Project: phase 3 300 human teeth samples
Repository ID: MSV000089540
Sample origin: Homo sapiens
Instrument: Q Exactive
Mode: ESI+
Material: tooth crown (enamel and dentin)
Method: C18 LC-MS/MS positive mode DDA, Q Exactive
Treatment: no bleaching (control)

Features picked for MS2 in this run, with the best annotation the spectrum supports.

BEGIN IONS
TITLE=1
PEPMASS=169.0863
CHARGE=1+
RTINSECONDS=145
55.0548 156 C4H7+
69.0703 179 C5H9+
81.0704 38
82.0736 49
83.0857 261 C6H11+
88.9528 55
93.0701 307 C7H9+
95.0490 37
97.0650 56 C6H9O+
100.1123 122
107.0858 282 C8H11+
109.0648 61 C7H9O+
109.1016 38
110.0683 129
111.0444 105 C6H7O2+
111.0807 999 C7H11O+
113.0602 39
124.0843 58
125.0965 895 C8H13O+
135.0810 37
153.0547 39
153.0914 237
END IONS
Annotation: The ion is C9H13O3+.

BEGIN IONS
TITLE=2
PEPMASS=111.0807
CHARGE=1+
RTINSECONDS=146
55.0184 42 C3H3O+
55.0548 146 C4H7+
67.0547 39 C5H7+
68.9827 31
69.0340 23 C4H5O+
69.0701 19 C5H9+
70.0569 18
79.0186 19
82.0738 28
83.0494 35 C5H7O+
83.0857 86 C6H11+
86.9929 60
87.0045 22
87.9935 23
91.0543 75
93.0701 230 C7H9+
94.0289 31
95.0492 41 C6H7O+
100.0244 30
105.0033 34
106.0042 26
111.0807 999 precursor
END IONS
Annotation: The ion is C7H11O+.

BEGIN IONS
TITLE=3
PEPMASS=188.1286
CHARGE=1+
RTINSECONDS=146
55.0548 71 C4H7+
69.0704 84 C5H9+
71.0496 26
81.0702 67 C6H9+
83.0859 176 C6H11+
93.0700 133 C7H9+
95.0857 27
97.0650 25
107.0859 140 C8H11+
109.0652 179 C7H9O+
110.0684 60
111.0444 42 C6H7O2+
111.0807 999 C7H11O+
112.0838 25
123.0807 73
124.0844 26
125.0965 922 C8H13O+
129.0913 29
153.0913 603 C9H13O2+
154.0946 38
170.1183 30
171.1019 137 C9H15O3+
END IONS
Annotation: The ion is C9H18NO3+. Likely class: Lactones.

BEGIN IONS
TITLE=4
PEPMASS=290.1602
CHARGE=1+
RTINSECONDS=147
59.0497 67 C3H7O+
97.0649 90 C6H9O+
99.0444 33
101.0598 223 C5H9O2+
109.0651 171 C7H9O+
111.0443 143 C6H7O2+
115.0755 44 C6H11O2+
121.1013 77 C9H13+
123.0807 114
123.1167 34
127.0757 319 C7H11O2+
128.0793 37
131.0707 89 C6H11O3+
139.1122 147 C9H15O+
157.1224 52 C9H17O2+
167.1070 140 C10H15O2+
169.0862 999 C9H13O3+
170.0896 164
181.1226 32
185.1177 69 C10H17O3+
227.1281 160 C12H19O4+
237.1127 35
END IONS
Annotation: The ion is C13H24NO6+.

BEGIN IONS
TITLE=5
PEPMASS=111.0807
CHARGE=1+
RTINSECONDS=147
55.0548 128 C4H7+
67.0547 252 C5H7+
67.0988 43
69.0339 999 C4H5O+
70.0654 53
71.0496 66 C4H7O+
72.9376 122
83.0491 57 C5H7O+
85.0650 126 C5H9O+
95.0493 139 C6H7O+
95.0856 93
96.0807 128
END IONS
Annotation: C7H11O+; most likely C7H10O as [M+H]+. No structure assigned.
Ranked candidates for C7H10O [M+H]+: hept-5-en-3-yn-2-ol, CC=CC#CC(C)O, p=0.17; 2-Propylfuran, CCCc1ccco1, p=0.04; hepta-1,3-dien-1-one, CCCC=CC=C=O, p=0.03; 2-(Propan-2-yl)furan, CC(C)c1ccco1, p=0.03; something else, p=0.73

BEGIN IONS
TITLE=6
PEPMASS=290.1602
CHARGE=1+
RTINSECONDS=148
97.0650 29
101.0600 225 C5H9O2+
109.0653 137 C7H9O+
111.0444 149 C6H7O2+
121.1016 54 C9H13+
123.0808 68
123.1174 37
127.0758 321 C7H11O2+
129.0546 29
139.1122 144 C9H15O+
157.1226 68 C9H17O2+
167.1070 180 C10H15O2+
169.0863 999 C9H13O3+
170.0898 65
181.1229 24
185.1176 68 C10H17O3+
191.1078 26
209.1177 48 C12H17O3+
219.1030 31
227.1284 176 C12H19O4+
228.1318 25
237.1117 25
END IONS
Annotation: The ion is C13H24NO6+.

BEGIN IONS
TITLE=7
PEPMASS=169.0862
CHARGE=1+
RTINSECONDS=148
61.9704 21
69.0340 44 C4H5O+
79.0544 32
80.9893 24
81.0701 330 C6H9+
85.0650 38
95.0856 39
99.0803 76 C6H11O+
107.0861 33
109.0650 999 C7H9O+
111.0444 395 C6H7O2+
123.0806 425
127.0755 163 C7H11O2+
127.1064 25
141.0915 46 C8H13O2+
151.0757 91 C9H11O2+
169.0863 308 precursor
END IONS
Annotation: The ion is C9H13O3+.

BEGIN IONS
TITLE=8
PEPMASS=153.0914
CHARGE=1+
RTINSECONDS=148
57.0340 92 C3H5O+
58.0657 65
67.0546 318 C5H7+
73.8918 45
79.0542 90 C6H7+
81.0701 237 C6H9+
85.0650 64 C5H9O+
93.0703 77 C7H9+
95.0492 57 C6H7O+
95.0857 999 C7H11+
97.0649 716 C6H9O+
99.0443 93 C5H7O2+
109.0651 405 C7H9O+
109.1015 579 C8H13+
111.0805 117 C7H11O+
113.0598 101 C6H9O2+
113.0962 184
113.9640 98
123.0808 130
132.0320 57
137.0602 123 C8H9O2+
137.0966 459
END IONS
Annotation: The ion is C9H13O2+.
